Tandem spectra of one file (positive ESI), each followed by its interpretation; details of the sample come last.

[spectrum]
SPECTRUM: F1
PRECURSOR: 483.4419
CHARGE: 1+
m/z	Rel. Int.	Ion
57.0708	841	C4H9+
71.0864	1000	C5H11+
85.1019	712	C6H13+
98.1082	65
99.1175	185	C7H15+
101.0602	591	C5H9O2+
111.0444	374	C6H7O2+
129.0551	790	C6H9O3+
147.0653	562	C6H11O4+
352.8460	189
Assignment: Ion C30H59O4+, likely [M+H]+ of C30H58O4; structure open. Estimated probability 0.96. Elutes at 801 s.
Chance of each structure for C30H58O4 [M+H]+: bis(10-methylundecyl) hexanedioate, CC(C)CCCCCCCCCOC(=O)CCCCC(=O)OCCCCCCCCCC(C)C, p=0.24; didodecyl hexanedioate, CCCCCCCCCCCCOC(=O)CCCCC(=O)OCCCCCCCCCCCC, p=0.09; bis(2-ethyldecyl) hexanedioate, CCCCCCCCC(CC)COC(=O)CCCCC(=O)OCC(CC)CCCCCCCC, p=0.05; bis(2-butyloctyl) hexanedioate, CCCCCCC(CCCC)COC(=O)CCCCC(=O)OCC(CCCC)CCCCCC, p=0.04; not listed, p=0.58

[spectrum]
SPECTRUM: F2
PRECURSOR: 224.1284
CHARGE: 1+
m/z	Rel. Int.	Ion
58.0660	95	C3H8N+
60.0816	62	C3H10N+
93.0705	169	C7H9+
121.0652	216	C8H9O+
155.9749	57
165.0549	626	C9H9O3+ (loss of C3H9N)
166.0581	51
177.9566	54
200.9725	51
224.1284	1000	C12H18NO3+ (precursor)
Assignment: The ion is C12H18NO3+. Estimated probability 1.00. Elutes at 814 s.

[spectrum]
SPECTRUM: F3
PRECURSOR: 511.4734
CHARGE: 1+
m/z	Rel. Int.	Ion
57.0707	813	C4H9+
71.0863	1000	C5H11+
83.0498	57	C5H7O+
85.1018	803	C6H13+
99.1172	126	C7H15+
101.0602	496	C5H9O2+
111.0444	383	C6H7O2+
113.1330	94	C8H17+
129.0548	769	C6H9O3+
147.0653	674	C6H11O4+
Assignment: The ion is C32H63O4+. Estimated probability 0.98. Elutes at 774 s.

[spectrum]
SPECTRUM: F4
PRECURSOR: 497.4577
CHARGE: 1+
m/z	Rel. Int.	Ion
57.0708	782	C4H9+
71.0864	1000	C5H11+
85.1019	888	C6H13+
99.1173	189	C7H15+
101.0602	502	C5H9O2+
111.0445	410	C6H7O2+
113.1329	88	C8H17+
129.0550	785	C6H9O3+
147.0654	593	C6H11O4+
Assignment: C31H61O4+ fits the precursor and fragments; [M+H]+ of C31H60O4. Structure not assigned. Elutes at 798 s.

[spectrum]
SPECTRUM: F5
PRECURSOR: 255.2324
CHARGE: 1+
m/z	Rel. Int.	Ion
57.0709	773	C4H9+
69.0708	766	C5H9+
81.0706	729	C6H9+
83.0863	1000	C6H11+
95.0861	983	C7H11+
97.1017	840	C7H13+
113.1079	658
121.1016	708	C9H13+
135.1175	684	C10H15+
232.9216	791
Assignment: The ion is C16H31O2+. May be an in-source fragment. Estimated probability 1.00. Elutes at 805 s.

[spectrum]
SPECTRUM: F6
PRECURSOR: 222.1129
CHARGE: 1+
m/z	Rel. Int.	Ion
58.0660	328	C3H8N+
91.0545	49	C7H7+
111.0809	48	C7H11O+
119.0496	560	C8H7O+
135.0443	66	C8H7O2+ (loss of C4H9NO)
149.0236	159	C8H5O3+ (loss of C4H11N)
163.0393	146	C9H7O3+ (loss of C3H9N)
178.1230	716	C11H16NO+ (loss of CO2)
179.1263	76
222.1128	1000	C12H16NO3+ (precursor)
Assignment: The ion is C12H16NO3+. Estimated probability 1.00. Elutes at 810 s.
Chance of each structure for C12H16NO3 [M]+: C[N+](C)(C)CC(=O)c1ccc(C(=O)O)cc1 (in silico), p=0.09; C[N+](C)(C)C(C(=O)O)C(=O)c1ccccc1 (in silico), p=0.07; not listed, p=0.84

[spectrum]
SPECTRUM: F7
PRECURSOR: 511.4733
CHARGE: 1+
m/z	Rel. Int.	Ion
57.0708	693	C4H9+
71.0864	1000	C5H11+
83.0499	60	C5H7O+
85.1019	828	C6H13+
99.1176	149	C7H15+
101.0603	473	C5H9O2+
111.0446	327	C6H7O2+
113.1328	81	C8H17+
129.0550	707	C6H9O3+
147.0655	732	C6H11O4+
Assignment: The ion is C32H63O4+. Estimated probability 0.98. Elutes at 807 s.

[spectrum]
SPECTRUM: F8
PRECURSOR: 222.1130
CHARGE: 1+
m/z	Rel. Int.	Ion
58.0660	316	C3H8N+
91.0547	59	C7H7+
111.0809	46	C7H11O+
119.0496	589	C8H7O+
135.0443	58	C8H7O2+ (loss of C4H9NO)
149.0236	182	C8H5O3+ (loss of C4H11N)
163.0392	132	C9H7O3+ (loss of C3H9N)
178.1230	685	C11H16NO+ (loss of CO2)
179.1263	67
222.1128	1000	C12H16NO3+ (precursor)
Assignment: The ion is C12H16NO3+. Estimated probability 1.00. Elutes at 799 s.

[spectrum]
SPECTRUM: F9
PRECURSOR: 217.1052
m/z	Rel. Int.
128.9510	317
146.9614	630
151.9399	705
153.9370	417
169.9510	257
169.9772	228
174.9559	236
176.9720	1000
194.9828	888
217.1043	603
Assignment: Unknown. Elutes at 771 s.

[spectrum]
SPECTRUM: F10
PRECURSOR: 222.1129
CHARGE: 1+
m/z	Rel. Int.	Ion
58.0660	320	C3H8N+
119.0496	532	C8H7O+
135.0443	60	C8H7O2+ (loss of C4H9NO)
149.0236	117	C8H5O3+ (loss of C4H11N)
163.0392	167	C9H7O3+ (loss of C3H9N)
174.9854	115
178.1230	662	C11H16NO+ (loss of CO2)
179.1263	79
198.0012	99
222.1128	1000	C12H16NO3+ (precursor)
Assignment: The ion is C12H16NO3+. Estimated probability 1.00. Elutes at 778 s.
Chance of each structure for C12H16NO3 [M]+: C[N+](C)(C)CC(=O)c1ccc(C(=O)O)cc1 (in silico), p=0.09; C[N+](C)(C)C(C(=O)O)C(=O)c1ccccc1 (in silico), p=0.07; not listed, p=0.84

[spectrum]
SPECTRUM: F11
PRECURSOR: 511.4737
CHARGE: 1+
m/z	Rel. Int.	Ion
57.0708	694	C4H9+
71.0864	1000	C5H11+
85.1019	952	C6H13+
99.1176	134	C7H15+
101.0603	515	C5H9O2+
111.0446	404	C6H7O2+
113.1331	90	C8H17+
129.0551	696	C6H9O3+
147.0655	607	C6H11O4+
426.7961	48
Assignment: The ion is C32H63O4+. Estimated probability 0.98. Elutes at 786 s.

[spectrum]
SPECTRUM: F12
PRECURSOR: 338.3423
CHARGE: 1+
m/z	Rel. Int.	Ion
69.0708	421	C5H9+
81.0707	495	C6H9+
83.0863	862	C6H11+
95.0862	577	C7H11+
97.1018	1000	C7H13+
109.1016	445	C8H13+
111.1174	522	C8H15+
121.1015	402	C9H13+
135.1171	503	C10H15+
149.1329	451	C11H17+
Assignment: [M+H]+ of FA 22:1 amide, C22H43NO; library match, given at the level the spectrum supports. Double-bond position and branching are not determined. Elutes at 793 s.

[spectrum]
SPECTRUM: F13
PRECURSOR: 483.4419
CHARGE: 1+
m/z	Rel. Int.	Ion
57.0708	828	C4H9+
71.0864	1000	C5H11+
85.1019	860	C6H13+
98.1054	221
98.1112	75
99.1177	59	C7H15+
101.0603	434	C5H9O2+
111.0445	292	C6H7O2+
129.0552	713	C6H9O3+
147.0654	663	C6H11O4+
Assignment: Ion C30H59O4+, likely [M+H]+ of C30H58O4; structure open. Class: Fatty Acyls. Estimated probability 0.96. Elutes at 813 s.
Chance of each structure for C30H58O4 [M+H]+: bis(10-methylundecyl) hexanedioate, CC(C)CCCCCCCCCOC(=O)CCCCC(=O)OCCCCCCCCCC(C)C, p=0.24; didodecyl hexanedioate, CCCCCCCCCCCCOC(=O)CCCCC(=O)OCCCCCCCCCCCC, p=0.09; bis(2-ethyldecyl) hexanedioate, CCCCCCCCC(CC)COC(=O)CCCCC(=O)OCC(CC)CCCCCCCC, p=0.05; bis(2-butyloctyl) hexanedioate, CCCCCCC(CCCC)COC(=O)CCCCC(=O)OCC(CCCC)CCCCCC, p=0.04; not listed, p=0.58

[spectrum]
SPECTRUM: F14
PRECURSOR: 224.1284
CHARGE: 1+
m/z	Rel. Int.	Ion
58.0660	104	C3H8N+
60.0817	65	C3H10N+
93.0705	167	C7H9+
121.0652	218	C8H9O+
155.9749	95
165.0549	638	C9H9O3+ (loss of C3H9N)
166.0580	54
177.9566	76
200.9725	75
224.1283	1000	C12H18NO3+ (precursor)
Assignment: The ion is C12H18NO3+. Estimated probability 1.00. Elutes at 803 s.

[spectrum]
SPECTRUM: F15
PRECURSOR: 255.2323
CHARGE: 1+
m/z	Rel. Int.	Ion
57.0708	1000	C4H9+
69.0707	773	C5H9+
81.0706	733	C6H9+
83.0863	999	C6H11+
95.0861	813	C7H11+
97.1018	838	C7H13+
113.1077	907
121.1014	731	C9H13+
215.9004	655
232.9205	663
Assignment: The ion is C16H31O2+. May be an in-source fragment. Estimated probability 1.00. Elutes at 817 s.

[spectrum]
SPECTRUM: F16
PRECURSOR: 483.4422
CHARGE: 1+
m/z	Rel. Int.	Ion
57.0708	863	C4H9+
71.0863	828	C5H11+
85.1018	1000	C6H13+
98.1090	227
101.0603	467	C5H9O2+
111.0448	361	C6H7O2+
113.1327	85	C8H17+
129.0549	805	C6H9O3+
147.0654	591	C6H11O4+
352.8471	317
Assignment: Ion C30H59O4+, likely [M+H]+ of C30H58O4; structure open. Estimated probability 0.95. Elutes at 789 s.
Chance of each structure for C30H58O4 [M+H]+: bis(10-methylundecyl) hexanedioate, CC(C)CCCCCCCCCOC(=O)CCCCC(=O)OCCCCCCCCCC(C)C, p=0.24; didodecyl hexanedioate, CCCCCCCCCCCCOC(=O)CCCCC(=O)OCCCCCCCCCCCC, p=0.09; bis(2-ethyldecyl) hexanedioate, CCCCCCCCC(CC)COC(=O)CCCCC(=O)OCC(CC)CCCCCCCC, p=0.05; bis(2-butyloctyl) hexanedioate, CCCCCCC(CCCC)COC(=O)CCCCC(=O)OCC(CCCC)CCCCCC, p=0.04; not listed, p=0.58

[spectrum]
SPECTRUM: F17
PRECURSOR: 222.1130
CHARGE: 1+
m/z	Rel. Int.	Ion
58.0660	312	C3H8N+
91.0549	59	C7H7+
119.0496	554	C8H7O+
149.0237	159	C8H5O3+ (loss of C4H11N)
163.0392	150	C9H7O3+ (loss of C3H9N)
174.9852	103
178.1230	706	C11H16NO+ (loss of CO2)
179.1265	82
198.0017	73
222.1128	1000	C12H16NO3+ (precursor)
Assignment: The ion is C12H16NO3+. Estimated probability 1.00. Elutes at 788 s.
Chance of each structure for C12H16NO3 [M]+: C[N+](C)(C)CC(=O)c1ccc(C(=O)O)cc1 (in silico), p=0.09; C[N+](C)(C)C(C(=O)O)C(=O)c1ccccc1 (in silico), p=0.07; not listed, p=0.84

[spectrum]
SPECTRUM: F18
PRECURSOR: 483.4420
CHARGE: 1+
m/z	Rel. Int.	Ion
57.0708	883	C4H9+
71.0864	770	C5H11+
85.1019	1000	C6H13+
98.1058	236
101.0602	564	C5H9O2+
111.0444	367	C6H7O2+
129.0549	731	C6H9O3+
147.0655	479	C6H11O4+
352.8470	196
397.8432	105
Assignment: Ion C30H59O4+, likely [M+H]+ of C30H58O4; structure open. Estimated probability 0.96. Elutes at 777 s.
Chance of each structure for C30H58O4 [M+H]+: bis(10-methylundecyl) hexanedioate, CC(C)CCCCCCCCCOC(=O)CCCCC(=O)OCCCCCCCCCC(C)C, p=0.24; didodecyl hexanedioate, CCCCCCCCCCCCOC(=O)CCCCC(=O)OCCCCCCCCCCCC, p=0.09; bis(2-ethyldecyl) hexanedioate, CCCCCCCCC(CC)COC(=O)CCCCC(=O)OCC(CC)CCCCCCCC, p=0.05; bis(2-butyloctyl) hexanedioate, CCCCCCC(CCCC)COC(=O)CCCCC(=O)OCC(CCCC)CCCCCC, p=0.04; not listed, p=0.58

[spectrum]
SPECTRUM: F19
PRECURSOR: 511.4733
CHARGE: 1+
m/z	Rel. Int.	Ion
57.0708	697	C4H9+
71.0864	1000	C5H11+
85.1019	784	C6H13+
86.1053	43
99.1175	114	C7H15+
101.0604	473	C5H9O2+
111.0446	331	C6H7O2+
113.1329	66	C8H17+
129.0550	772	C6H9O3+
147.0654	603	C6H11O4+
Assignment: The ion is C32H63O4+. Class: Fatty Acyls. Estimated probability 0.98. Elutes at 763 s.

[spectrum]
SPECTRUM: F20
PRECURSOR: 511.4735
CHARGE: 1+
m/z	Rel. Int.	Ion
57.0708	700	C4H9+
68.0755	82
71.0864	1000	C5H11+
85.1019	750	C6H13+
99.1175	116	C7H15+
101.0603	470	C5H9O2+
111.0446	363	C6H7O2+
113.1328	75	C8H17+
129.0550	745	C6H9O3+
147.0654	657	C6H11O4+
Assignment: The ion is C32H63O4+. Estimated probability 0.98. Elutes at 797 s.

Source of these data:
Sample origin: Mus musculus
Acquired on: Q Exactive Plus
Material: cells
Treatment: acetamiprid
Strain: Neuro-2a
Study: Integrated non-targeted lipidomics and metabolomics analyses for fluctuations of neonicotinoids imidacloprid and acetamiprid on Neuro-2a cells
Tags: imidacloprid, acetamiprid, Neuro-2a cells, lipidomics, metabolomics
